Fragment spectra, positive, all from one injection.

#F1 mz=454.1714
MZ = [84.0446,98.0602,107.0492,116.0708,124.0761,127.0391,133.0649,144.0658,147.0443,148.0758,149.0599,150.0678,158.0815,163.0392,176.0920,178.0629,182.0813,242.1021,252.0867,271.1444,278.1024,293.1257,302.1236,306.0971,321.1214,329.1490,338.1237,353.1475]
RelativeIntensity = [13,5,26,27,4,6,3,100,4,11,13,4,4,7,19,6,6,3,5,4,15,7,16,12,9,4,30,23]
Ion formula C21H28NO10+; adduct and structure open. Class: Carboxylic acids and derivatives. (p = 0.97). RT = 5.8 min.
Peak assignments: m/z 84.0446 C4H6NO+; m/z 98.0602 C5H8NO+; m/z 107.0492 C7H7O+; m/z 116.0708 C5H10NO2+; m/z 124.0761 C7H10NO+; m/z 127.0391 C6H7O3+; m/z 144.0658 C6H10NO3+; m/z 148.0758 C9H10NO+; m/z 149.0599 C9H9O2+; m/z 158.0815 C7H12NO3+; m/z 163.0392 C9H7O3+; m/z 176.0920 C7H14NO4+; m/z 182.0813 C9H12NO3+; m/z 252.0867 C12H14NO5+; m/z 278.1024 C14H16NO5+ (C7H12O5 lost); m/z 302.1236 C13H20NO7+ (C8H8O3 lost); m/z 306.0971 C15H16NO6+ (C6H12O4 lost); m/z 338.1237 C16H20NO7+ (C5H8O3 lost); m/z 353.1475 C17H23NO7+•

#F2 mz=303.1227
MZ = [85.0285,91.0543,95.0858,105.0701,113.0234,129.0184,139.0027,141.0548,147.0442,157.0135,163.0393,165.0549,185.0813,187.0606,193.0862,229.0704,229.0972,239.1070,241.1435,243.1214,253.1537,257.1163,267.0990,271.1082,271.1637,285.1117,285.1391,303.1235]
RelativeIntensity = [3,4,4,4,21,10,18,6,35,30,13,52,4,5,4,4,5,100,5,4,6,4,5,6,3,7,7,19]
Tentative composition C17H19O5+. (p = 0.72). RT = 6.0 min.
Peak assignments: m/z 95.0858 C7H11+; m/z 105.0701 C8H9+ (C9H10O5 lost); m/z 113.0234 C5H5O3+ (C12H14O2 lost); m/z 129.0184 C5H5O4+ (C12H14O lost); m/z 141.0548 C7H9O3+ (C10H10O2 lost); m/z 147.0442 C9H7O2+ (C8H12O3 lost); m/z 157.0135 C6H5O5+ (C11H14 lost); m/z 163.0393 C9H7O3+ (C8H12O2 lost); m/z 165.0549 C9H9O3+ (C8H10O2 lost); m/z 187.0606 C8H11O5+ (C9H8 lost); m/z 193.0862 C11H13O3+ (C6H6O2 lost); m/z 239.1070 C16H15O2+ (CH2O2 + H2O lost); m/z 285.1117 C17H17O4+ (H2O lost); m/z 303.1235 precursor

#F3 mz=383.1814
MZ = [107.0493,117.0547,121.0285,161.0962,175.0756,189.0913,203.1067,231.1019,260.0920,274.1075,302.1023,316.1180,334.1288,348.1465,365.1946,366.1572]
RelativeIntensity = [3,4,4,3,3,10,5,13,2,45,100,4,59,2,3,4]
Likely formula C18H23NO7 ([M+NH4]+, ion C18H27N2O7+). (p = 0.97). RT = 6.1 min.
Peak assignments: m/z 189.0913 C12H13O2+ (C6H14N2O5 lost); m/z 203.1067 C13H15O2+ (C5H12N2O5 lost); m/z 231.1019 C14H15O3+ (C4H12N2O4 lost); m/z 274.1075 C15H16NO4+ (C3H11NO3 lost); m/z 302.1023 C16H16NO5+ (C2H11NO2 lost); m/z 334.1288 C17H20NO6+ (CH7NO lost)

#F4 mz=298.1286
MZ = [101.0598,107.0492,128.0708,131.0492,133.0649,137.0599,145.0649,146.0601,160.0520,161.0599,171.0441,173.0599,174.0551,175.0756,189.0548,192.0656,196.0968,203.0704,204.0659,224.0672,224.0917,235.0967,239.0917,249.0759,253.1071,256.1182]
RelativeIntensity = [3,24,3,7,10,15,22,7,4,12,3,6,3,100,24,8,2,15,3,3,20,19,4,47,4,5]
Ion formula C14H20NO6+; adduct and structure open. (p = 1.00). RT = 6.2 min.
Peak assignments: m/z 107.0492 C7H7O+ (C7H13NO5 lost); m/z 131.0492 C9H7O+ (C5H13NO5 lost); m/z 133.0649 C9H9O+ (C5H11NO5 lost); m/z 137.0599 C8H9O2+ (C6H11NO4 lost); m/z 145.0649 C10H9O+ (C4H11NO5 lost); m/z 161.0599 C10H9O2+ (C4H11NO4 lost); m/z 173.0599 C11H9O2+ (C3H11NO4 lost); m/z 175.0756 C11H11O2+ (C3H9NO4 lost); m/z 189.0548 C11H9O3+ (C3H11NO3 lost); m/z 192.0656 C10H10NO3+ (C4H10O3 lost); m/z 203.0704 C12H11O3+ (C2H9NO3 lost); m/z 224.0917 C11H14NO4+ (C3H6O2 lost); m/z 235.0967 C13H15O4+ (CH5NO2 lost); m/z 249.0759 C13H13O5+ (CH7NO lost); m/z 256.1182 C12H18NO5+ (C2H2O lost)

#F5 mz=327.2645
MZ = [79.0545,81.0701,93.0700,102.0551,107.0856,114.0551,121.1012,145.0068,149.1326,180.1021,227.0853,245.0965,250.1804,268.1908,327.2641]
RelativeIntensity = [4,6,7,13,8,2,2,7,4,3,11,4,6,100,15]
Ion formula C18H35N2O3+; adduct and structure open. (p = 0.98). RT = 6.0 min.
Peak assignments: m/z 79.0545 C6H7+; m/z 81.0701 C6H9+; m/z 93.0700 C7H9+; m/z 102.0551 C4H8NO2+; m/z 107.0856 C8H11+; m/z 250.1804 C15H24NO2+ (C3H11NO lost); m/z 268.1908 C15H26NO3+ (C3H9N lost); m/z 327.2641 precursor

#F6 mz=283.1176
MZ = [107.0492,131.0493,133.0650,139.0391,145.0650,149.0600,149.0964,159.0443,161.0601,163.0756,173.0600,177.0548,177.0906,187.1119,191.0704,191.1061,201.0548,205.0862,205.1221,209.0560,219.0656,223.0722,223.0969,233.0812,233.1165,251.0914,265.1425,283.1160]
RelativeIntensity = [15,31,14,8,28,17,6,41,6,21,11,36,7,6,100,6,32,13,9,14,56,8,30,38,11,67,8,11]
Likely formula C14H18O6 ([M+H]+, ion C14H19O6+). (p = 0.93). RT = 5.8 min.
Peak assignments: m/z 107.0492 C7H7O+ (C7H12O5 lost); m/z 131.0493 C9H7O+ (C5H12O5 lost); m/z 133.0650 C9H9O+ (C5H10O5 lost); m/z 139.0391 C7H7O3+ (C7H12O3 lost); m/z 145.0650 C10H9O+ (C4H10O5 lost); m/z 149.0600 C9H9O2+ (C5H10O4 lost); m/z 149.0964 C10H13O+ (C4H6O5 lost); m/z 161.0601 C10H9O2+ (C4H10O4 lost); m/z 163.0756 C10H11O2+ (C4H8O4 lost); m/z 173.0600 C11H9O2+ (C3H10O4 lost); m/z 177.0548 C10H9O3+ (C4H10O3 lost); m/z 177.0906 C11H13O2+ (C3H6O4 lost); m/z 187.1119 C13H15O+ (CH4O5 lost); m/z 191.0704 C11H11O3+ (C3H8O3 lost); m/z 191.1061 C12H15O2+ (C2H4O4 lost); m/z 201.0548 C12H9O3+ (C2H10O3 lost); m/z 205.0862 C12H13O3+ (C2H6O3 lost); m/z 205.1221 C13H17O2+ (CH2O4 lost); m/z 219.0656 C12H11O4+ (C2H8O2 lost); m/z 223.0969 C12H15O4+ (C2H4O2 lost); m/z 233.0812 C13H13O4+ (CH6O2 lost); m/z 251.0914 C13H15O5+ (CH4O lost); m/z 283.1160 precursor

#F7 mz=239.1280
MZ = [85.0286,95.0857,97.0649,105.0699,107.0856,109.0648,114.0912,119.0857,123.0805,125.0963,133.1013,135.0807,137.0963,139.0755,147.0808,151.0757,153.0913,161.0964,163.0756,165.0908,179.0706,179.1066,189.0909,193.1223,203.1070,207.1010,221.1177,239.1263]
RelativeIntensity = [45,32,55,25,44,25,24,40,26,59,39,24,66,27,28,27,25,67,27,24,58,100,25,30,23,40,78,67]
Not annotated. RT = 6.2 min

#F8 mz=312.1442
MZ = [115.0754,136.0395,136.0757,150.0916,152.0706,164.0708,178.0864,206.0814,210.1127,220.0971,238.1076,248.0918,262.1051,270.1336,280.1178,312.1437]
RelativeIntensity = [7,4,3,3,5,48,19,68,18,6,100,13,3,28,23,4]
Likely formula C15H21NO6 ([M+H]+, ion C15H22NO6+). (p = 0.97). RT = 6.0 min.
Peak assignments: m/z 115.0754 C6H11O2+ (C9H11NO4 lost); m/z 152.0706 C8H10NO2+ (C7H12O4 lost); m/z 164.0708 C9H10NO2+ (C6H12O4 lost); m/z 178.0864 C10H12NO2+ (C5H10O4 lost); m/z 206.0814 C11H12NO3+ (C4H10O3 lost); m/z 210.1127 C11H16NO3+ (C4H6O3 lost); m/z 220.0971 C12H14NO3+ (C3H8O3 lost); m/z 238.1076 C12H16NO4+ (C3H6O2 lost); m/z 248.0918 C13H14NO4+ (C2H8O2 lost); m/z 270.1336 C13H20NO5+ (C2H2O lost); m/z 280.1178 C14H18NO5+ (CH4O lost); m/z 312.1437 precursor

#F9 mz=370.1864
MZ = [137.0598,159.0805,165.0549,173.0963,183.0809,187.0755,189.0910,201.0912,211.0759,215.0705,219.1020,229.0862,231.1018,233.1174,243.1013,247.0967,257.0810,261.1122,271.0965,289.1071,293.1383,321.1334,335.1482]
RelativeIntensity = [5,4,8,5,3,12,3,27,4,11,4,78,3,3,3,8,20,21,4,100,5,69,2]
Likely formula C18H24O7 ([M+NH4]+, ion C18H28NO7+). (p = 0.99). RT = 6.2 min.
Peak assignments: m/z 137.0598 C8H9O2+; m/z 165.0549 C9H9O3+; m/z 173.0963 C12H13O+ (C6H15NO6 lost); m/z 187.0755 C12H11O2+ (C6H17NO5 lost); m/z 201.0912 C13H13O2+ (C5H15NO5 lost); m/z 257.0810 C15H13O4+ (C3H15NO3 lost); m/z 261.1122 C15H17O4+ (C3H11NO3 lost); m/z 289.1071 C16H17O5+ (C2H11NO2 lost); m/z 293.1383 C16H21O5+ (C2H7NO2 lost); m/z 321.1334 C17H21O6+ (CH7NO lost)

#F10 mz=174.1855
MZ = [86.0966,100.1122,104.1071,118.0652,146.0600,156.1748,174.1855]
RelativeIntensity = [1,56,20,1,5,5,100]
Likely formula C10H23NO ([M+H]+, ion C10H24NO+). (p = 0.72). RT = 6.0 min.
Possible structures for C10H23NO [M+H]+ (probability): N,N-bis(3-methylbutyl)hydroxylamine, CC(C)CCN(O)CCC(C)C (0.09); N,N-dipentylhydroxylamine, CCCCCN(O)CCCCC (0.04); something else (0.87)
Peak assignments: m/z 100.1122 C6H14N+ (C4H10O lost); m/z 104.1071 C5H14NO+ (C5H10 lost); m/z 156.1748 C10H22N+ (H2O lost); m/z 174.1855 precursor

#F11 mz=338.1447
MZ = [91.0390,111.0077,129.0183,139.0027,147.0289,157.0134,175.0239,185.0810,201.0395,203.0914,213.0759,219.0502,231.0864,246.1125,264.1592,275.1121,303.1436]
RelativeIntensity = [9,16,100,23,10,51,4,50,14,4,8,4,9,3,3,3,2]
Likely formula C13H20O9 ([M+NH4]+, ion C13H24NO9+). Class: Carboxylic acids and derivatives. (p = 0.99). RT = 6.3 min.
Peak assignments: m/z 91.0390 C3H7O3+; m/z 111.0077 C5H3O3+; m/z 129.0183 C5H5O4+; m/z 147.0289 C5H7O5+ (C8H17NO4 lost); m/z 157.0134 C6H5O5+ (C7H19NO4 lost); m/z 185.0810 C9H13O4+ (C4H11NO5 lost); m/z 203.0914 C9H15O5+ (C4H9NO4 lost); m/z 213.0759 C10H13O5+ (C3H11NO4 lost); m/z 231.0864 C10H15O6+ (C3H9NO3 lost)

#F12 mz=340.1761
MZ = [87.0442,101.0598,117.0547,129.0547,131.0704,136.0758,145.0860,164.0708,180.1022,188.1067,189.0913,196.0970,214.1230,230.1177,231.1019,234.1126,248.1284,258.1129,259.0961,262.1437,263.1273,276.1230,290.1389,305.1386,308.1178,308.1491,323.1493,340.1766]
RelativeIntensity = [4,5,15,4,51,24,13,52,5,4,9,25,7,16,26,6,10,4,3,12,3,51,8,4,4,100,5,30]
Ion formula C17H26NO6+; adduct and structure open. (p = 0.97). RT = 5.9 min.
Peak assignments: m/z 87.0442 C4H7O2+; m/z 101.0598 C5H9O2+; m/z 117.0547 C5H9O3+; m/z 129.0547 C6H9O3+; m/z 131.0704 C6H11O3+; m/z 136.0758 C8H10NO+; m/z 145.0860 C7H13O3+ (C10H13NO3 lost); m/z 164.0708 C9H10NO2+ (C8H16O4 lost); m/z 180.1022 C10H14NO2+ (C7H12O4 lost); m/z 189.0913 C12H13O2+ (C5H13NO4 lost); m/z 196.0970 C10H14NO3+ (C7H12O3 lost); m/z 214.1230 C14H16NO+ (C3H10O5 lost); m/z 230.1177 C14H16NO2+ (C3H10O4 lost); m/z 231.1019 C14H15O3+ (C3H11NO3 lost); m/z 234.1126 C13H16NO3+ (C4H10O3 lost); m/z 248.1284 C14H18NO3+ (C3H8O3 lost); m/z 262.1437 C15H20NO3+ (C2H6O3 lost); m/z 276.1230 C15H18NO4+ (C2H8O2 lost); m/z 290.1389 C16H20NO4+ (CH6O2 lost); m/z 305.1386 C17H21O5+ (H2O + NH3 lost); m/z 308.1491 C16H22NO5+ (CH4O lost); m/z 323.1493 C17H23O6+ (NH3 lost); m/z 340.1766 precursor

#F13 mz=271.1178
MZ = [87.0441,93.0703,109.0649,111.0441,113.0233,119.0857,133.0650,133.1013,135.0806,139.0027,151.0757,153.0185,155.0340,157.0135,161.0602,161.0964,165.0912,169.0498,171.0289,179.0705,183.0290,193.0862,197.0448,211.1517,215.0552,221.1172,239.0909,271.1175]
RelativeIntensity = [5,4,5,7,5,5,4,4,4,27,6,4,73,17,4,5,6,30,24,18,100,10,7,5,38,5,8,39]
Ion formula C13H19O6+; adduct and structure open. (p = 0.91). RT = 5.8 min.
Peak assignments: m/z 87.0441 C4H7O2+ (C9H12O4 lost); m/z 93.0703 C7H9+ (C6H10O6 lost); m/z 109.0649 C7H9O+ (C6H10O5 lost); m/z 111.0441 C6H7O2+ (C7H12O4 lost); m/z 113.0233 C5H5O3+ (C8H14O3 lost); m/z 119.0857 C9H11+ (C4H8O6 lost); m/z 133.0650 C9H9O+ (C4H10O5 lost); m/z 133.1013 C10H13+ (C3H6O6 lost); m/z 151.0757 C9H11O2+ (C4H8O4 lost); m/z 153.0185 C7H5O4+ (C6H14O2 lost); m/z 155.0340 C7H7O4+ (C6H12O2 lost); m/z 157.0135 C6H5O5+ (C7H14O lost); m/z 161.0602 C10H9O2+ (C3H10O4 lost); m/z 161.0964 C11H13O+ (C2H6O5 lost); m/z 165.0912 C10H13O2+ (C3H6O4 lost); m/z 169.0498 C8H9O4+ (C5H10O2 lost); m/z 171.0289 C7H7O5+ (C6H12O lost); m/z 179.0705 C10H11O3+ (C3H8O3 lost); m/z 183.0290 C8H7O5+ (C5H12O lost); m/z 193.0862 C11H13O3+ (C2H6O3 lost); m/z 197.0448 C9H9O5+ (C4H10O lost); m/z 215.0552 C9H11O6+ (C4H8 lost); m/z 239.0909 C12H15O5+ (CH4O lost); m/z 271.1175 precursor

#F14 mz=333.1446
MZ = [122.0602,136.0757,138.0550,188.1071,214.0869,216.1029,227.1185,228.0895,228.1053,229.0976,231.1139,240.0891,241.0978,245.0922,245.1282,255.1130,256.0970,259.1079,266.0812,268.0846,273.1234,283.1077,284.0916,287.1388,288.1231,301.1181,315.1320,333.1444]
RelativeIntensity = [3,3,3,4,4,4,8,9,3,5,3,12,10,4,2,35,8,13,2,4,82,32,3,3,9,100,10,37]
Likely formula C17H20N2O5 ([M+H]+, ion C17H21N2O5+). (p = 0.87). RT = 6.1 min.
Peak assignments: m/z 216.1029 C13H14NO2+ (C4H7NO3 lost); m/z 227.1185 C14H15N2O+ (C3H6O4 lost); m/z 229.0976 C13H13N2O2+ (C4H8O3 lost); m/z 240.0891 C14H12N2O2+•; m/z 241.0978 C14H13N2O2+ (C3H8O3 lost); m/z 255.1130 C15H15N2O2+ (C2H6O3 lost); m/z 256.0970 C15H14NO3+ (C2H7NO2 lost); m/z 259.1079 C14H15N2O3+ (C3H6O2 lost); m/z 273.1234 C15H17N2O3+ (C2H4O2 lost); m/z 283.1077 C16H15N2O3+ (CH6O2 lost); m/z 288.1231 C16H18NO4+ (CH3NO lost); m/z 301.1181 C16H17N2O4+ (CH4O lost); m/z 333.1444 precursor

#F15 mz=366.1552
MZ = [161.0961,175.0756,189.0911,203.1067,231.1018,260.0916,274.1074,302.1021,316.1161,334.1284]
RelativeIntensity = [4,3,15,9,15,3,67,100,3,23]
Ion formula C18H24NO7+; adduct and structure open. (p = 0.95). RT = 6.1 min.
Peak assignments: m/z 161.0961 C11H13O+; m/z 189.0911 C12H13O2+ (C6H11NO5 lost); m/z 203.1067 C13H15O2+ (C5H9NO5 lost); m/z 231.1018 C14H15O3+ (C4H9NO4 lost); m/z 274.1074 C15H16NO4+ (C3H8O3 lost); m/z 302.1021 C16H16NO5+ (C2H8O2 lost); m/z 334.1284 C17H20NO6+ (CH4O lost)

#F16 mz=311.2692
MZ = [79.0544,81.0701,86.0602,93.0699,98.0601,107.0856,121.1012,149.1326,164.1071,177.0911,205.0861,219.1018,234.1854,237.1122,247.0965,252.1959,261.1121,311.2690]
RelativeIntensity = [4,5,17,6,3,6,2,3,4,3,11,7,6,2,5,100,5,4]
Ion formula C18H35N2O2+; adduct and structure open. (p = 0.99). RT = 6.1 min.
Peak assignments: m/z 79.0544 C6H7+; m/z 81.0701 C6H9+; m/z 86.0602 C4H8NO+; m/z 93.0699 C7H9+; m/z 107.0856 C8H11+; m/z 234.1854 C15H24NO+ (C3H11NO lost); m/z 252.1959 C15H26NO2+ (C3H9N lost); m/z 311.2690 precursor

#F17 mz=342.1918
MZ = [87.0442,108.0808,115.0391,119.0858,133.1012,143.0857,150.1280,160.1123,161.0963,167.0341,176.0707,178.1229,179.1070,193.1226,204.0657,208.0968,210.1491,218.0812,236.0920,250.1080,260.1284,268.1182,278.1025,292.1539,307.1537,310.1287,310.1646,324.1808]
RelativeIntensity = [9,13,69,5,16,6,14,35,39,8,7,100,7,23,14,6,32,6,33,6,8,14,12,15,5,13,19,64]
Ion formula C17H28NO6+; adduct and structure open. (p = 1.00). RT = 5.9 min.
Peak assignments: m/z 87.0442 C4H7O2+; m/z 108.0808 C7H10N+; m/z 115.0391 C5H7O3+; m/z 119.0858 C9H11+; m/z 133.1012 C10H13+; m/z 143.0857 C11H11+ (C6H17NO6 lost); m/z 150.1280 C10H16N+ (C7H12O6 lost); m/z 160.1123 C11H14N+ (C6H14O6 lost); m/z 161.0963 C11H13O+ (C6H15NO5 lost); m/z 167.0341 C8H7O4+ (C9H21NO2 lost); m/z 176.0707 C10H10NO2+ (C7H18O4 lost); m/z 178.1229 C11H16NO+ (C6H12O5 lost); m/z 179.1070 C11H15O2+ (C6H13NO4 lost); m/z 193.1226 C12H17O2+ (C5H11NO4 lost); m/z 208.0968 C11H14NO3+ (C6H14O3 lost); m/z 210.1491 C12H20NO2+ (C5H8O4 lost); m/z 260.1284 C15H18NO3+ (C2H10O3 lost); m/z 268.1182 C13H18NO5+ (C4H10O lost); m/z 292.1539 C16H22NO4+ (CH6O2 lost); m/z 307.1537 C17H23O5+ (H2O + NH3 lost); m/z 310.1646 C16H24NO5+ (CH4O lost); m/z 324.1808 C17H26NO5+ (H2O lost)

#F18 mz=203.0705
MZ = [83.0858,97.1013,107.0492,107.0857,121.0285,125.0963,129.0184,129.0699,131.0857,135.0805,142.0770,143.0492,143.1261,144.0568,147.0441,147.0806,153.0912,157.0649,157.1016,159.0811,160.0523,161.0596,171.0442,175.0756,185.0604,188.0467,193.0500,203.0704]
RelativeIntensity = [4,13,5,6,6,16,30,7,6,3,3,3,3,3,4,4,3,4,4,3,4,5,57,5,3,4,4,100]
Ion formula C12H11O3+; adduct and structure open. (p = 0.99). RT = 6.3 min.
Peak assignments: m/z 107.0492 C7H7O+ (C5H4O2 lost); m/z 121.0285 C7H5O2+ (C5H6O lost); m/z 129.0699 C10H9+ (C2H2O3 lost); m/z 131.0857 C10H11+ (C2O3 lost); m/z 143.0492 C10H7O+ (C2H4O2 lost); m/z 147.0441 C9H7O2+ (C3H4O lost); m/z 147.0806 C10H11O+ (C2O2 lost); m/z 157.0649 C11H9O+ (CH2O2 lost); m/z 159.0811 C11H11O+ (CO2 lost); m/z 161.0596 C10H9O2+ (C2H2O lost); m/z 171.0442 C11H7O2+ (CH4O lost); m/z 175.0756 C11H11O2+ (CO lost); m/z 185.0604 C12H9O2+ (H2O lost); m/z 203.0704 precursor

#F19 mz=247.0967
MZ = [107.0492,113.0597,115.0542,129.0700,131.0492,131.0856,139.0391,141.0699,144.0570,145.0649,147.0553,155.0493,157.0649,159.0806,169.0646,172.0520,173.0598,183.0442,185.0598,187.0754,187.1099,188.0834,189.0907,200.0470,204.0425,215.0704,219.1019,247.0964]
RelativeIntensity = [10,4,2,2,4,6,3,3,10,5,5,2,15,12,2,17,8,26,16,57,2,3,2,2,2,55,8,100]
Ion formula C14H15O4+; adduct and structure open. (p = 1.00). RT = 6.1 min.
Peak assignments: m/z 107.0492 C7H7O+ (C7H8O3 lost); m/z 113.0597 C6H9O2+ (C8H6O2 lost); m/z 131.0492 C9H7O+ (C5H8O3 lost); m/z 131.0856 C10H11+ (C4H4O4 lost); m/z 139.0391 C7H7O3+ (C7H8O lost); m/z 141.0699 C11H9+ (C3H6O4 lost); m/z 144.0570 C10H8O+•; m/z 145.0649 C10H9O+ (C4H6O3 lost); m/z 155.0493 C11H7O+ (C3H8O3 lost); m/z 157.0649 C11H9O+ (C3H6O3 lost); m/z 159.0806 C11H11O+ (C3H4O3 lost); m/z 172.0520 C11H8O2+•; m/z 173.0598 C11H9O2+ (C3H6O2 lost); m/z 183.0442 C12H7O2+ (C2H8O2 lost); m/z 185.0598 C12H9O2+ (C2H6O2 lost); m/z 187.0754 C12H11O2+ (C2H4O2 lost); m/z 215.0704 C13H11O3+ (CH4O lost); m/z 219.1019 C13H15O3+ (CO lost); m/z 247.0964 precursor

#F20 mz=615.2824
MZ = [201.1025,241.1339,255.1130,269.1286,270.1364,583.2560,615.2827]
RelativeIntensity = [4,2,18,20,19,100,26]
Likely formula C34H38N4O7 ([M+H]+, ion C34H39N4O7+). Class: Tetrapyrroles and derivatives. (p = 0.97). RT = 6.2 min.
Peak assignments: m/z 255.1130 C15H15N2O2+; m/z 269.1286 C16H17N2O2+; m/z 270.1364 C16H18N2O2+•; m/z 583.2560 C33H35N4O6+ (CH4O lost); m/z 615.2827 precursor

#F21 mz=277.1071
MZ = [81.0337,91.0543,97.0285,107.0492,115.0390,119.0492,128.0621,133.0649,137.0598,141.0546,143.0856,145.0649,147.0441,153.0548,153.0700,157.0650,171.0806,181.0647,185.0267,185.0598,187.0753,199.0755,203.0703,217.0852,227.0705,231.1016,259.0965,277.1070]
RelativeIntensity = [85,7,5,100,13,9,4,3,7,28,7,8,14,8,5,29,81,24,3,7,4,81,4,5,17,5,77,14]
Ion formula C15H17O5+; adduct and structure open. (p = 1.00). RT = 6.0 min.
Peak assignments: m/z 81.0337 C5H5O+ (C10H12O4 lost); m/z 91.0543 C7H7+ (C8H10O5 lost); m/z 97.0285 C5H5O2+ (C10H12O3 lost); m/z 107.0492 C7H7O+ (C8H10O4 lost); m/z 115.0390 C5H7O3+ (C10H10O2 lost); m/z 119.0492 C8H7O+ (C7H10O4 lost); m/z 137.0598 C8H9O2+ (C7H8O3 lost); m/z 141.0546 C7H9O3+ (C8H8O2 lost); m/z 143.0856 C11H11+ (C4H6O5 lost); m/z 145.0649 C10H9O+ (C5H8O4 lost); m/z 147.0441 C9H7O2+ (C6H10O3 lost); m/z 153.0548 C8H9O3+ (C7H8O2 lost); m/z 153.0700 C12H9+ (C3H8O5 lost); m/z 157.0650 C11H9O+ (C4H8O4 lost); m/z 171.0806 C12H11O+ (C3H6O4 lost); m/z 181.0647 C13H9O+ (C2H8O4 lost); m/z 185.0598 C12H9O2+ (C3H8O3 lost); m/z 199.0755 C13H11O2+ (C2H6O3 lost); m/z 203.0703 C12H11O3+ (C3H6O2 lost); m/z 217.0852 C13H13O3+ (C2H4O2 lost); m/z 227.0705 C14H11O3+ (CH6O2 lost); m/z 231.1016 C14H15O3+ (CH2O2 lost); m/z 259.0965 C15H15O4+ (H2O lost); m/z 277.1070 precursor

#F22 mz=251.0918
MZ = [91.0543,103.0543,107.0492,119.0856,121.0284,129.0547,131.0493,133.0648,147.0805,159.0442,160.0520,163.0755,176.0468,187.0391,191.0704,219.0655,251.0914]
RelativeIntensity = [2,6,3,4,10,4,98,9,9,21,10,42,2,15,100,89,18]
Likely formula C13H14O5 ([M+H]+, ion C13H15O5+). (p = 0.86). RT = 6.0 min.
Peak assignments: m/z 103.0543 C8H7+ (C5H8O5 lost); m/z 121.0284 C7H5O2+ (C6H10O3 lost); m/z 131.0493 C9H7O+ (C4H8O4 lost); m/z 133.0648 C9H9O+ (C4H6O4 lost); m/z 147.0805 C10H11O+ (C3H4O4 lost); m/z 159.0442 C10H7O2+ (C3H8O3 lost); m/z 160.0520 C10H8O2+•; m/z 163.0755 C10H11O2+ (C3H4O3 lost); m/z 187.0391 C11H7O3+ (C2H8O2 lost); m/z 191.0704 C11H11O3+ (C2H4O2 lost); m/z 219.0655 C12H11O4+ (CH4O lost); m/z 251.0914 precursor

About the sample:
Source given for the study: environmental samples
Instrument: Q Exactive
Study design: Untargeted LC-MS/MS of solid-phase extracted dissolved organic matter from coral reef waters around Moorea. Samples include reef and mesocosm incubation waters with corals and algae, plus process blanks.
Setting: coral reef, Moorea
Material: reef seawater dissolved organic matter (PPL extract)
Extract: solid-phase extraction (PPL)
Study: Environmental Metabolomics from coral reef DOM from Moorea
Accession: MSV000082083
